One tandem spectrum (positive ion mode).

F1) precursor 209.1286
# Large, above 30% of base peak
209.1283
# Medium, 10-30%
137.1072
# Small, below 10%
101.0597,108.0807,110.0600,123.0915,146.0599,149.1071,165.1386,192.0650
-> Ion formula probably C11H17N2O2+. It comes off at 0.6 min.

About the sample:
Species: Rattus norvegicus
Acquired on: Q Exactive
Sample: material: feces
Project: ONR RatStudy
Tags: Sleep Deprivation
